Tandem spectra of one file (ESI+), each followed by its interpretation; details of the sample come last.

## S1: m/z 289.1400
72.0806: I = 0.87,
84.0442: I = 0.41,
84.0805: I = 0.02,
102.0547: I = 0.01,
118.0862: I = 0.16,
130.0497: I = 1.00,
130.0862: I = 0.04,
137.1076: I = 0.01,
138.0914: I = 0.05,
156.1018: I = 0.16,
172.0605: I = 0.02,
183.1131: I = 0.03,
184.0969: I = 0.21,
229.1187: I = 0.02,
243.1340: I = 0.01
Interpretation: C12H21N2O6+; most likely C12H20N2O6 as [M+H]+. No structure assigned. Class: Carboxylic acids and derivatives. It comes off at 160 s.
Chance of each structure for C12H20N2O6 [M+H]+: CC(=O)NC(CCC(=O)NC(C(=O)O)C(C)C)C(=O)O (in silico), p=0.22; none of these, p=0.78
Peaks: m/z 72.0806 C4H10N+; m/z 84.0442 C4H6NO+; m/z 118.0862 C5H12NO2+; m/z 130.0497 C5H8NO3+; m/z 138.0914 C8H12NO+; m/z 156.1018 C8H14NO2+; m/z 184.0969 C9H14NO3+

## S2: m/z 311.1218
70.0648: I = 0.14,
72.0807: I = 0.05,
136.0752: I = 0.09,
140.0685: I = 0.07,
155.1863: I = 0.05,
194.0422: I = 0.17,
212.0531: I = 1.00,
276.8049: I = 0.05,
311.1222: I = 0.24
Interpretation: C12H20N2NaO6+; most likely C12H20N2O6 as [M+Na]+. No structure assigned. Class: Carboxylic acids and derivatives. It comes off at 160 s.
Chance of each structure for C12H20N2O6 [M+Na]+: CC(=O)NC(CCC(=O)NC(C(=O)O)C(C)C)C(=O)O (in silico), p=0.19; CCCC(NC(=O)CCC(NC(C)=O)C(=O)O)C(=O)O, p=0.08; none of these, p=0.73
Peaks: m/z 70.0648 C4H8N+; m/z 72.0807 C4H10N+; m/z 136.0752 C8H10NO+; m/z 140.0685 C5H11NNaO2+; m/z 194.0422 C7H9NNaO4+; m/z 212.0531 C7H11NNaO5+; m/z 311.1222 precursor

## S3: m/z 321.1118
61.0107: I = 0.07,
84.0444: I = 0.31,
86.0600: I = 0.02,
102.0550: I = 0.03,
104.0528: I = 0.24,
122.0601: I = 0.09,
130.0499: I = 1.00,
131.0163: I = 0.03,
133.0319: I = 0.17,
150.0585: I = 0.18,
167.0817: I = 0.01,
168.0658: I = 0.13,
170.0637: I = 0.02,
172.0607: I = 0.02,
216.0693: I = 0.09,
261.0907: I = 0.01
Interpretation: C12H21N2O6S+; most likely C12H20N2O6S as [M+H]+. No structure assigned. Class: Carboxylic acids and derivatives. It comes off at 162 s.
Chance of each structure for C12H20N2O6S [M+H]+: CSCCC(NC(=O)CCC(NC(C)=O)C(=O)O)C(=O)O (in silico), p=0.22; none of these, p=0.78
Peaks: m/z 61.0107 C2H5S+; m/z 84.0444 C4H6NO+; m/z 104.0528 C4H10NS+; m/z 122.0601 C7H8NO+; m/z 130.0499 C5H8NO3+; m/z 133.0319 C5H9O2S+; m/z 150.0585 C5H12NO2S+; m/z 168.0658 C8H10NO3+; m/z 216.0693 C9H14NO3S+

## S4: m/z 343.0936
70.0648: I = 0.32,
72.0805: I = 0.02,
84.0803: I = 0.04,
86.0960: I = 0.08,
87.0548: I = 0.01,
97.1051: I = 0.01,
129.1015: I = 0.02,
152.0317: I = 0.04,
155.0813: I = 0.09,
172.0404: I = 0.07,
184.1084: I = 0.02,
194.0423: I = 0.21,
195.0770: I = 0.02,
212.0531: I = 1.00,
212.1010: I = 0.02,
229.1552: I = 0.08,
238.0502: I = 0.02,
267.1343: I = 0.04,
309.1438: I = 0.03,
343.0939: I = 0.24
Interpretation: C12H20N2NaO6S+; most likely C12H20N2O6S as [M+Na]+. No structure assigned. Class: Carboxylic acids and derivatives. It comes off at 162 s.
Chance of each structure for C12H20N2O6S [M+Na]+: CSCCC(NC(=O)CCC(NC(C)=O)C(=O)O)C(=O)O (in silico), p=0.20; CSCCC(NC(=O)C(CCC(=O)O)NC(C)=O)C(=O)O (in silico), p=0.03; none of these, p=0.77
Peaks: m/z 70.0648 C4H8N+; m/z 84.0803 C5H10N+; m/z 86.0960 C5H12N+; m/z 155.0813 C7H11N2O2+; m/z 172.0404 C5H11NNaO2S+; m/z 194.0423 C7H9NNaO4+; m/z 212.0531 C7H11NNaO5+; m/z 343.0939 precursor

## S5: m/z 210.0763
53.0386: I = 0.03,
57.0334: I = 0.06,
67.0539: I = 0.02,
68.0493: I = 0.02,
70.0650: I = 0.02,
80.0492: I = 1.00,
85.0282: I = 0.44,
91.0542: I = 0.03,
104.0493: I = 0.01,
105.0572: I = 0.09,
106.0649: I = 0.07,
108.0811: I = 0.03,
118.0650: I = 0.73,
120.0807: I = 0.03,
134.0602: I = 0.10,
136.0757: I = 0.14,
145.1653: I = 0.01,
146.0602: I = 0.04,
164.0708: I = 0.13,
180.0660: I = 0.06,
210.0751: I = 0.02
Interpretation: Composition C10H12NO4+; not identified further. It comes off at 163 s.
Peaks: m/z 57.0334 C3H5O+; m/z 80.0492 C5H6N+; m/z 85.0282 C4H5O2+; m/z 106.0649 C7H8N+; m/z 118.0650 C8H8N+; m/z 134.0602 C8H8NO+; m/z 136.0757 C8H10NO+; m/z 146.0602 C9H8NO+; m/z 164.0708 C9H10NO2+; m/z 180.0660 C9H10NO3+; m/z 210.0751 precursor

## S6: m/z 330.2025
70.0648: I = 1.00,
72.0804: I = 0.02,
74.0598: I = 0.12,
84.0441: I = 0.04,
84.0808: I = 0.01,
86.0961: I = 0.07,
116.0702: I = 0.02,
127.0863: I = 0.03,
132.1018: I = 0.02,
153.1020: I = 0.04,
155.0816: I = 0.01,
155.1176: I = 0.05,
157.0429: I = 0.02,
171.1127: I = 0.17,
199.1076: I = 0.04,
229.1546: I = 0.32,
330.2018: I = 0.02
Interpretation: C15H28N3O5+; most likely C15H27N3O5 as [M+H]+. No structure assigned. It comes off at 164 s.
Chance of each structure for C15H27N3O5 [M+H]+: Thr-Pro-Ile, CCC(C)C(NC(=O)C1CCCN1C(=O)C(N)C(C)O)C(=O)O, p=0.50; Thr-Pro-Leu, CC(C)CC(NC(=O)C1CCCN1C(=O)C(N)C(C)O)C(=O)O, p=0.09; none of these, p=0.41
Peaks: m/z 70.0648 C4H8N+; m/z 74.0598 C3H8NO+; m/z 86.0961 C5H12N+; m/z 155.1176 C8H15N2O+; m/z 171.1127 C8H15N2O2+; m/z 199.1076 C9H15N2O3+; m/z 229.1546 C11H21N2O3+; m/z 330.2018 precursor

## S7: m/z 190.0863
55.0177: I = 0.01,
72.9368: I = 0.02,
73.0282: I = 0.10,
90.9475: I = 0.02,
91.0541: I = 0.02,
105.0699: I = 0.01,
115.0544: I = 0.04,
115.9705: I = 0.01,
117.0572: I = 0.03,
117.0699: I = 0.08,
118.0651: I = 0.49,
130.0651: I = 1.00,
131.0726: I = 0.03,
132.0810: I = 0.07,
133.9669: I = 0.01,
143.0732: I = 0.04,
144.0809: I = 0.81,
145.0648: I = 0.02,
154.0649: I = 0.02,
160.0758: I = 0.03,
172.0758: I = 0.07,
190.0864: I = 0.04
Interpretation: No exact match. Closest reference: Indolelactic acid, O=C(O)C(O)Cc1c[nH]c2ccccc12 ([M+H]+ 206.0812), shifted by -15.9949 (-O). So [M+H]+ of C11H11NO2. Most simply one oxygen fewer (a deoxy form), position undetermined. The formula is firmer than the structure. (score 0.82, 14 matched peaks). It comes off at 165 s.
Peaks: m/z 91.0541 C7H7+; m/z 105.0699 C8H9+; m/z 115.0544 C9H7+; m/z 117.0699 C9H9+; m/z 118.0651 C8H8N+; m/z 130.0651 C9H8N+; m/z 132.0810 C9H10N+; m/z 144.0809 C10H10N+; m/z 154.0649 C11H8N+; m/z 160.0758 C10H10NO+; m/z 172.0758 C11H10NO+; m/z 190.0864 precursor

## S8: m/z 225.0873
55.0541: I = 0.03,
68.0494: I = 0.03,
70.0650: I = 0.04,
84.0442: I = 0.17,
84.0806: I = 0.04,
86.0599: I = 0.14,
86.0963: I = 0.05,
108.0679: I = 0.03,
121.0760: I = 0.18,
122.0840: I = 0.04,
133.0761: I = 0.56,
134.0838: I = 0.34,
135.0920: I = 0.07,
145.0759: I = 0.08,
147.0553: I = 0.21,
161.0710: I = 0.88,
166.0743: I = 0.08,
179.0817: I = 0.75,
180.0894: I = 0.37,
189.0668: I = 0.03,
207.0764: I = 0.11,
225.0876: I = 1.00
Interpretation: C10H13N2O4+; most likely C10H12N2O4 as [M+H]+. No structure assigned. It comes off at 167 s.
Chance of each structure for C10H12N2O4 [M+H]+: 3-[5-(2-carboxyethyl)pyrazin-2-yl]propanoic acid, O=C(O)CCc1cnc(CCC(=O)O)cn1, p=0.41; none of these, p=0.59
Peaks: m/z 70.0650 C4H8N+; m/z 84.0442 C4H6NO+; m/z 84.0806 C5H10N+; m/z 86.0599 C4H8NO+; m/z 121.0760 C7H9N2+; m/z 133.0761 C8H9N2+; m/z 134.0838 C8H10N2+•; m/z 135.0920 C8H11N2+; m/z 145.0759 C9H9N2+; m/z 147.0553 C8H7N2O+; m/z 161.0710 C9H9N2O+; m/z 179.0817 C9H11N2O2+; m/z 180.0894 C9H12N2O2+•; m/z 207.0764 C10H11N2O3+; m/z 225.0876 precursor

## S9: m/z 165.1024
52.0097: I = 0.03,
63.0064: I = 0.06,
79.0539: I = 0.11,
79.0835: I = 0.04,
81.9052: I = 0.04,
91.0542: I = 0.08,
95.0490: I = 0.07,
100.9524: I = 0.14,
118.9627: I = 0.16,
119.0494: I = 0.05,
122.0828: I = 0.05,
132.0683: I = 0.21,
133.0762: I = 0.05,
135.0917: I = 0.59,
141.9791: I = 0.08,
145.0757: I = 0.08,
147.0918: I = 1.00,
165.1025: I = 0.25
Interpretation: Composition C9H13N2O+; not identified further. Possibly formed in the source. It comes off at 168 s.
Peaks: m/z 79.0539 C6H7+; m/z 91.0542 C7H7+; m/z 95.0490 C6H7O+; m/z 119.0494 C8H7O+; m/z 132.0683 C8H8N2+•; m/z 133.0762 C8H9N2+; m/z 135.0917 C8H11N2+; m/z 147.0918 C9H11N2+; m/z 165.1025 precursor

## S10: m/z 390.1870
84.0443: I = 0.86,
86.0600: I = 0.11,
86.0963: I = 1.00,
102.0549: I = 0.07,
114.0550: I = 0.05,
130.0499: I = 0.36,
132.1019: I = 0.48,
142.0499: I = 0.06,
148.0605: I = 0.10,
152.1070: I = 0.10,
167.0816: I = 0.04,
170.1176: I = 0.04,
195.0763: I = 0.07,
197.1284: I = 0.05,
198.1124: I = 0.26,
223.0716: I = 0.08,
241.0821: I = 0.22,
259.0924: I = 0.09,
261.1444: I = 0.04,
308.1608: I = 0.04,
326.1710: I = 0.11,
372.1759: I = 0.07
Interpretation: C16H28N3O8+; most likely C16H27N3O8 as [M+H]+. No structure assigned. Class: Carboxylic acids and derivatives. It comes off at 169 s.
Peaks: m/z 84.0443 C4H6NO+; m/z 86.0600 C4H8NO+; m/z 86.0963 C5H12N+; m/z 102.0549 C4H8NO2+; m/z 114.0550 C5H8NO2+; m/z 130.0499 C5H8NO3+; m/z 132.1019 C6H14NO2+; m/z 142.0499 C6H8NO3+; m/z 148.0605 C5H10NO4+; m/z 152.1070 C9H14NO+; m/z 167.0816 C8H11N2O2+; m/z 170.1176 C9H16NO2+; m/z 195.0763 C9H11N2O3+; m/z 197.1284 C10H17N2O2+; m/z 198.1124 C10H16NO3+; m/z 241.0821 C10H13N2O5+; m/z 259.0924 C10H15N2O6+; m/z 326.1710 C15H24N3O5+; m/z 372.1759 C16H26N3O7+

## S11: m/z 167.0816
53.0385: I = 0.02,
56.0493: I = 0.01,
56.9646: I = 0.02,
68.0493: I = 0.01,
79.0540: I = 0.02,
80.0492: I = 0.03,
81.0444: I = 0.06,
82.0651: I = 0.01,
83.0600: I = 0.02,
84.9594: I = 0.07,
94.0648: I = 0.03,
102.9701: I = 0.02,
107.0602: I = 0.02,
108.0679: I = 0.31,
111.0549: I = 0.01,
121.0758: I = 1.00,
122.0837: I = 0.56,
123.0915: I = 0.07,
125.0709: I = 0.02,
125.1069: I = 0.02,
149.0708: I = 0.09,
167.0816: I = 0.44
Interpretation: C8H11N2O2+; most likely C8H10N2O2 as [M+H]+. No structure assigned. It comes off at 170 s.
Peaks: m/z 81.0444 C4H5N2+; m/z 108.0679 C6H8N2+•; m/z 121.0758 C7H9N2+; m/z 122.0837 C7H10N2+•; m/z 123.0915 C7H11N2+; m/z 149.0708 C8H9N2O+; m/z 167.0816 precursor

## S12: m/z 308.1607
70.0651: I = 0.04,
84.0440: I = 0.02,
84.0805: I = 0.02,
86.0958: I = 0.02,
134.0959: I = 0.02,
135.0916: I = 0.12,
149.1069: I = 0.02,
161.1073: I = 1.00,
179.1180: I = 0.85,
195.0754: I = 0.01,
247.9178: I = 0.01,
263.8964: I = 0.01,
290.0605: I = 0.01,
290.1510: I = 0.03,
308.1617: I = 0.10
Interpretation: Best ion formula, uncertain: C15H22N3O4+. It comes off at 170 s.
Peaks: m/z 135.0916 C8H11N2+; m/z 161.1073 C10H13N2+; m/z 179.1180 C10H15N2O+; m/z 308.1617 precursor

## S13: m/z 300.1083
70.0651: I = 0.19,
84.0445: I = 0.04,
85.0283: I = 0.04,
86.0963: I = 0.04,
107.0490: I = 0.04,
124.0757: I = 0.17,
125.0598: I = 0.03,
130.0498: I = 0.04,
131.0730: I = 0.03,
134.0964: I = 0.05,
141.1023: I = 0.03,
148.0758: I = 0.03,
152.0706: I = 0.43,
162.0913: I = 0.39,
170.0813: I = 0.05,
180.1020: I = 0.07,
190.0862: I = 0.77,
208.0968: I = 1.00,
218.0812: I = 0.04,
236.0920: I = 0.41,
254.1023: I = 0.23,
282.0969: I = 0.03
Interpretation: C13H18NO7+; most likely C13H17NO7 as [M+H]+. No structure assigned. Class: Carboxylic acids and derivatives. It comes off at 170 s.
Peaks: m/z 70.0651 C4H8N+; m/z 124.0757 C7H10NO+; m/z 134.0964 C9H12N+; m/z 152.0706 C8H10NO2+; m/z 162.0913 C10H12NO+; m/z 170.0813 C8H12NO3+; m/z 180.1020 C10H14NO2+; m/z 190.0862 C11H12NO2+; m/z 208.0968 C11H14NO3+; m/z 218.0812 C12H12NO3+; m/z 236.0920 C12H14NO4+; m/z 254.1023 C12H16NO5+

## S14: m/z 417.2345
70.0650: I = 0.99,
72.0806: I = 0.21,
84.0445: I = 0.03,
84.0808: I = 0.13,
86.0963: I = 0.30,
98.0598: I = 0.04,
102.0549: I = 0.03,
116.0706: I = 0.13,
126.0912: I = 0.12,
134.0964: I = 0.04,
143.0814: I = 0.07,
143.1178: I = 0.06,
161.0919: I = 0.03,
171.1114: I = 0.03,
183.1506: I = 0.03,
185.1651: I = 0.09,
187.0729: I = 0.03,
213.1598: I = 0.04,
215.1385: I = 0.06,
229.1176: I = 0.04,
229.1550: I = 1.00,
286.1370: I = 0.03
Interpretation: C18H33N4O7+; most likely C18H32N4O7 as [M+H]+. No structure assigned. It comes off at 171 s.
Peaks: m/z 70.0650 C4H8N+; m/z 72.0806 C4H10N+; m/z 84.0808 C5H10N+; m/z 86.0963 C5H12N+; m/z 98.0598 C5H8NO+; m/z 116.0706 C5H10NO2+; m/z 126.0912 C7H12NO+; m/z 143.0814 C6H11N2O2+; m/z 143.1178 C7H15N2O+; m/z 185.1651 C10H21N2O+; m/z 213.1598 C11H21N2O2+; m/z 215.1385 C10H19N2O3+; m/z 229.1176 C10H17N2O4+; m/z 229.1550 C11H21N2O3+

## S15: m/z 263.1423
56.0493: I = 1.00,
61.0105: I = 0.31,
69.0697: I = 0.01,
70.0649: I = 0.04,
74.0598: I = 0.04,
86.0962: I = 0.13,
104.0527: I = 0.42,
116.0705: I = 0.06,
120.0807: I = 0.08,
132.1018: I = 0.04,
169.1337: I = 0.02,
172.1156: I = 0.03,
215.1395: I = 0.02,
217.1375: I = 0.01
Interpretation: C11H23N2O3S+; most likely C11H22N2O3S as [M+H]+. No structure assigned. Class: Carboxylic acids and derivatives. It comes off at 171 s.
Chance of each structure for C11H22N2O3S [M+H]+: methionylisoleucine, CCC(C)C(NC(=O)C(N)CCSC)C(=O)O, p=0.30; Met-Leu, CSCCC(N)C(=O)NC(CC(C)C)C(=O)O, p=0.17; none of these, p=0.53
Peaks: m/z 56.0493 C3H6N+; m/z 61.0105 C2H5S+; m/z 74.0598 C3H8NO+; m/z 86.0962 C5H12N+; m/z 104.0527 C4H10NS+; m/z 116.0705 C5H10NO2+; m/z 120.0807 C8H10N+

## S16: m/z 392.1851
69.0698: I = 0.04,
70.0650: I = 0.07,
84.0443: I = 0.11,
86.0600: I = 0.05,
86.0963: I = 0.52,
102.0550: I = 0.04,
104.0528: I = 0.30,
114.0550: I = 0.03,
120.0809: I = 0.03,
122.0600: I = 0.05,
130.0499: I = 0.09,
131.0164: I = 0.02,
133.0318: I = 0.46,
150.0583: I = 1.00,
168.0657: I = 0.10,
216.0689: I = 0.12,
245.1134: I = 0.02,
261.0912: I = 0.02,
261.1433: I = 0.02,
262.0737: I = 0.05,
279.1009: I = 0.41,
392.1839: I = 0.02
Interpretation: C16H30N3O6S+; most likely C16H29N3O6S as [M+H]+. No structure assigned. Class: Carboxylic acids and derivatives. It comes off at 172 s.
Chance of each structure for C16H29N3O6S [M+H]+: CCC(C)C(N)C(=O)NC(CCC(=O)NC(CCSC)C(=O)O)C(=O)O (in silico), p=0.08; CSCCC(NC(=O)CCC(NC(=O)C(N)CC(C)C)C(=O)O)C(=O)O (in silico), p=0.06; none of these, p=0.86
Peaks: m/z 69.0698 C5H9+; m/z 70.0650 C4H8N+; m/z 84.0443 C4H6NO+; m/z 86.0600 C4H8NO+; m/z 86.0963 C5H12N+; m/z 102.0550 C4H8NO2+; m/z 104.0528 C4H10NS+; m/z 122.0600 C7H8NO+; m/z 130.0499 C5H8NO3+; m/z 133.0318 C5H9O2S+; m/z 150.0583 C5H12NO2S+; m/z 168.0657 C8H10NO3+; m/z 216.0689 C9H14NO3S+; m/z 262.0737 C10H16NO5S+; m/z 279.1009 C10H19N2O5S+; m/z 392.1839 precursor

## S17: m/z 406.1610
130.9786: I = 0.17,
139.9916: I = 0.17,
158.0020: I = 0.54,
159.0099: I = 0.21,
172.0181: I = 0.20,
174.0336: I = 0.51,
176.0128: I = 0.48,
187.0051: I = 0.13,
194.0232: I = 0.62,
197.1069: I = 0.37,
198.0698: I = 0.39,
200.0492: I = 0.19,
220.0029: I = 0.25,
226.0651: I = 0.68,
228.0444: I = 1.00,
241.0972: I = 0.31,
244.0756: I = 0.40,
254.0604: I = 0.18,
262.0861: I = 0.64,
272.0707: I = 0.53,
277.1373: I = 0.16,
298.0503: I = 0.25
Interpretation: Composition C19H24N3O7+; not identified further. Another ion of the same compound would help confirm this. It comes off at 172 s.
Peaks: m/z 197.1069 C13H13N2+; m/z 241.0972 C14H13N2O2+; m/z 244.0756 C17H10NO+; m/z 262.0861 C17H12NO2+; m/z 272.0707 C18H10NO2+

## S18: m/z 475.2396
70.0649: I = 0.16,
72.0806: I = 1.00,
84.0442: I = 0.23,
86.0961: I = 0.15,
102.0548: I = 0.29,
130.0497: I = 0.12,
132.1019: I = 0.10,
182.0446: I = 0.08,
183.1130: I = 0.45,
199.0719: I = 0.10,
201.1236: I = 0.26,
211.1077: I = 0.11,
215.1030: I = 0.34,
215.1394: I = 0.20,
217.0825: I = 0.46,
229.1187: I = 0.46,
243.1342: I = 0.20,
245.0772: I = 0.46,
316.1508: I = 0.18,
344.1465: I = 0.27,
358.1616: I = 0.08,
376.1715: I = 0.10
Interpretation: C20H35N4O9+; most likely C20H34N4O9 as [M+H]+. No structure assigned. It comes off at 173 s.
Chance of each structure for C20H34N4O9 [M+H]+: CC(C)CC(NC(=O)C(CCC(=O)O)NC(=O)C(CC(=O)O)NC(=O)C(N)C(C)C)C(=O)O (in silico), p=0.05; CCC(C)C(NC(=O)C(CCC(=O)O)NC(=O)C(CC(=O)O)NC(=O)C(N)C(C)C)C(=O)O (in silico), p=0.05; none of these, p=0.90
Peaks: m/z 70.0649 C4H8N+; m/z 72.0806 C4H10N+; m/z 84.0442 C4H6NO+; m/z 86.0961 C5H12N+; m/z 102.0548 C4H8NO2+; m/z 130.0497 C5H8NO3+; m/z 132.1019 C6H14NO2+; m/z 182.0446 C8H8NO4+; m/z 183.1130 C9H15N2O2+; m/z 199.0719 C8H11N2O4+; m/z 201.1236 C9H17N2O3+; m/z 211.1077 C10H15N2O3+; m/z 215.1030 C9H15N2O4+; m/z 215.1394 C10H19N2O3+; m/z 217.0825 C8H13N2O5+; m/z 229.1187 C10H17N2O4+; m/z 243.1342 C11H19N2O4+; m/z 245.0772 C9H13N2O6+; m/z 316.1508 C13H22N3O6+; m/z 358.1616 C15H24N3O7+; m/z 376.1715 C15H26N3O8+

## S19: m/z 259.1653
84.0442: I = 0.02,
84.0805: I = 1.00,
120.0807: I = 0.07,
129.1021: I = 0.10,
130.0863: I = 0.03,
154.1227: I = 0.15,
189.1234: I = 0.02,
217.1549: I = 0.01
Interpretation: C12H23N2O4+; most likely C12H22N2O4 as [M+H]+. No structure assigned. Class: Carboxylic acids and derivatives. It comes off at 175 s.
Chance of each structure for C12H22N2O4 [M+H]+: CCCC(=O)NCCCCC(NC(C)=O)C(=O)O (in silico), p=0.20; CCCC(=O)NC(CCCCNC(C)=O)C(=O)O (in silico), p=0.04; none of these, p=0.76
Peaks: m/z 84.0805 C5H10N+; m/z 120.0807 C8H10N+; m/z 129.1021 C6H13N2O+; m/z 154.1227 C9H16NO+

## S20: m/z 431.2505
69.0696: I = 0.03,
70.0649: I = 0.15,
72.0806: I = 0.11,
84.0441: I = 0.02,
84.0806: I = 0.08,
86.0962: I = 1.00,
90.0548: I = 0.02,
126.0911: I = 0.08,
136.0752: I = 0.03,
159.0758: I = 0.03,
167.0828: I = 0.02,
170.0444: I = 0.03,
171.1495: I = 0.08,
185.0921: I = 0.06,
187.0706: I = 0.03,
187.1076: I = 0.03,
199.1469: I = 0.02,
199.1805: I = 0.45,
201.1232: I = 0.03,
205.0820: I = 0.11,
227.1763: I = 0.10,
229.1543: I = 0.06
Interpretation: C19H35N4O7+; most likely C19H34N4O7 as [M+H]+. No structure assigned. It comes off at 178 s.
Peaks: m/z 70.0649 C4H8N+; m/z 72.0806 C4H10N+; m/z 84.0806 C5H10N+; m/z 86.0962 C5H12N+; m/z 126.0911 C7H12NO+; m/z 171.1495 C9H19N2O+; m/z 185.0921 C8H13N2O3+; m/z 199.1805 C11H23N2O+; m/z 205.0820 C7H13N2O5+; m/z 229.1543 C11H21N2O3+

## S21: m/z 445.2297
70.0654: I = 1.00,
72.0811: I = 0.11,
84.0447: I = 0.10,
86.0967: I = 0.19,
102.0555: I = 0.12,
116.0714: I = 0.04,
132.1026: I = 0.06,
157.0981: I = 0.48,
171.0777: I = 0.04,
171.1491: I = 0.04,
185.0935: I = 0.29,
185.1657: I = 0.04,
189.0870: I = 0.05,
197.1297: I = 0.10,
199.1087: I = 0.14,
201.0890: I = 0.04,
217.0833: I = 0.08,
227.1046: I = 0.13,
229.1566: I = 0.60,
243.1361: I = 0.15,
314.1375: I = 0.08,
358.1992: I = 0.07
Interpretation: C19H33N4O8+; most likely C19H32N4O8 as [M+H]+. No structure assigned. Class: Polypeptides. It comes off at 183 s.
Peaks: m/z 70.0654 C4H8N+; m/z 72.0811 C4H10N+; m/z 84.0447 C4H6NO+; m/z 86.0967 C5H12N+; m/z 102.0555 C4H8NO2+; m/z 116.0714 C5H10NO2+; m/z 132.1026 C6H14NO2+; m/z 189.0870 C7H13N2O4+; m/z 227.1046 C13H13N3O+•; m/z 229.1566 C14H19N3+•; m/z 243.1361 C14H17N3O+•; m/z 314.1375 C18H20NO4+

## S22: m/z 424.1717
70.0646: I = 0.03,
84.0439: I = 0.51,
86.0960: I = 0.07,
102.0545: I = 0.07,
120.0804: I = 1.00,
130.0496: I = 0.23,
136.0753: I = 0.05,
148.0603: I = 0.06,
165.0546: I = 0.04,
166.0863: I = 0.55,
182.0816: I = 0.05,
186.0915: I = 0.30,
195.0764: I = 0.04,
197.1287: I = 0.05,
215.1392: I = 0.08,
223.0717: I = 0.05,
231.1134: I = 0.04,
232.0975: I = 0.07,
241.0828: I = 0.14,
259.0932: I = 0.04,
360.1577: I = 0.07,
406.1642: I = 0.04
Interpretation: C19H26N3O8+; most likely C19H25N3O8 as [M+H]+. No structure assigned. Class: Carboxylic acids and derivatives. It comes off at 183 s.
Chance of each structure for C19H25N3O8 [M+H]+: NC(CCC(=O)O)C(=O)NC(CCC(=O)NC(Cc1ccccc1)C(=O)O)C(=O)O, p=0.08; NC(CCC(=O)NC(Cc1ccccc1)C(=O)O)C(=O)NC(CCC(=O)O)C(=O)O (in silico), p=0.03; none of these, p=0.89
Peaks: m/z 84.0439 C4H6NO+; m/z 86.0960 C5H12N+; m/z 102.0545 C4H8NO2+; m/z 120.0804 C8H10N+; m/z 130.0496 C5H8NO3+; m/z 136.0753 C8H10NO+; m/z 148.0603 C5H10NO4+; m/z 165.0546 C9H9O3+; m/z 166.0863 C9H12NO2+; m/z 182.0816 C9H12NO3+; m/z 186.0915 C12H12NO+; m/z 195.0764 C9H11N2O3+; m/z 197.1287 C10H17N2O2+; m/z 215.1392 C10H19N2O3+; m/z 223.0717 C10H11N2O4+; m/z 232.0975 C13H14NO3+

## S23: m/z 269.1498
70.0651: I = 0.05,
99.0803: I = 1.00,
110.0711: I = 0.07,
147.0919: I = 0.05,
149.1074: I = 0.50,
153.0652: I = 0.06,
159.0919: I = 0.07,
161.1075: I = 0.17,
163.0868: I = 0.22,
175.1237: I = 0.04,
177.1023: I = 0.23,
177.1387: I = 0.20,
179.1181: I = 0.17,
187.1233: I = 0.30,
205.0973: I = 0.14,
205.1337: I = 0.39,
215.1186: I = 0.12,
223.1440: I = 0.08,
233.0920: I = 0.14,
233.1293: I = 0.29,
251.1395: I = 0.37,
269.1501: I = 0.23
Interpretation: C13H21N2O4+; most likely C13H20N2O4 as [M+H]+. No structure assigned. It comes off at 184 s.
Peaks: m/z 70.0651 C4H8N+; m/z 99.0803 C6H11O+; m/z 147.0919 C9H11N2+; m/z 149.1074 C9H13N2+; m/z 153.0652 C7H9N2O2+; m/z 159.0919 C10H11N2+; m/z 161.1075 C10H13N2+; m/z 163.0868 C9H11N2O+; m/z 175.1237 C11H15N2+; m/z 177.1023 C10H13N2O+; m/z 177.1387 C11H17N2+; m/z 179.1181 C10H15N2O+; m/z 187.1233 C12H15N2+; m/z 205.0973 C11H13N2O2+; m/z 205.1337 C12H17N2O+; m/z 215.1186 C13H15N2O+; m/z 223.1440 C12H19N2O2+; m/z 251.1395 C13H19N2O3+; m/z 269.1501 precursor

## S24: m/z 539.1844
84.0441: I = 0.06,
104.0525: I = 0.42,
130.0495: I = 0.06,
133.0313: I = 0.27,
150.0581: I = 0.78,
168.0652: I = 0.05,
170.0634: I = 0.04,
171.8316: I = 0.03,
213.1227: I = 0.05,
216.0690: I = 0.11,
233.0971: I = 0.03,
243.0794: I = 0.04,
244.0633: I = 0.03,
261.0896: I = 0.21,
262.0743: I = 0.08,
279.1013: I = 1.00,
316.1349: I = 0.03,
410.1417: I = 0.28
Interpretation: C20H35N4O9S2+; most likely C20H34N4O9S2 as [M+H]+. No structure assigned. Class: Carboxylic acids and derivatives. It comes off at 186 s.
Chance of each structure for C20H34N4O9S2 [M+H]+: CSCCC(NC(=O)CCC(NC(=O)C(CCSC)NC(=O)CCC(N)C(=O)O)C(=O)O)C(=O)O (in silico), p=0.19; none of these, p=0.81
Peaks: m/z 84.0441 C4H6NO+; m/z 104.0525 C4H10NS+; m/z 130.0495 C5H8NO3+; m/z 133.0313 C5H9O2S+; m/z 150.0581 C5H12NO2S+; m/z 168.0652 C8H10NO3+; m/z 170.0634 C8H12NOS+; m/z 213.1227 C10H17N2O3+; m/z 216.0690 C9H14NO3S+; m/z 261.0896 C10H17N2O4S+; m/z 262.0743 C10H16NO5S+; m/z 410.1417 C15H28N3O6S2+

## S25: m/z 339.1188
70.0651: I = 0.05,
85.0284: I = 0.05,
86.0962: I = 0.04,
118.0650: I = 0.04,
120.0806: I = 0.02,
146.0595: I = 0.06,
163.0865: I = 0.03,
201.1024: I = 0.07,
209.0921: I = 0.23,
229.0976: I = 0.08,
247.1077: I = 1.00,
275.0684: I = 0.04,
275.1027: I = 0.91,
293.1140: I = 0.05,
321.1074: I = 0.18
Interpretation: C15H19N2O7+; most likely C15H18N2O7 as [M+H]+. No structure assigned. Class: Carboxylic acids and derivatives. It comes off at 188 s.
Peaks: m/z 70.0651 C4H8N+; m/z 85.0284 C4H5O2+; m/z 118.0650 C8H8N+; m/z 146.0595 C9H8NO+; m/z 201.1024 C12H13N2O+; m/z 209.0921 C10H13N2O3+; m/z 229.0976 C13H13N2O2+; m/z 247.1077 C13H15N2O3+; m/z 275.1027 C14H15N2O4+; m/z 293.1140 C14H17N2O5+; m/z 321.1074 C15H17N2O6+

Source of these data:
Species: Amycolatopsis japonicum
MS platform: Orbitrap ID-X
Preparation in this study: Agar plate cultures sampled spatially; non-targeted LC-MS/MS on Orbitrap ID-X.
Sample metadata: setting: agar plate
Project: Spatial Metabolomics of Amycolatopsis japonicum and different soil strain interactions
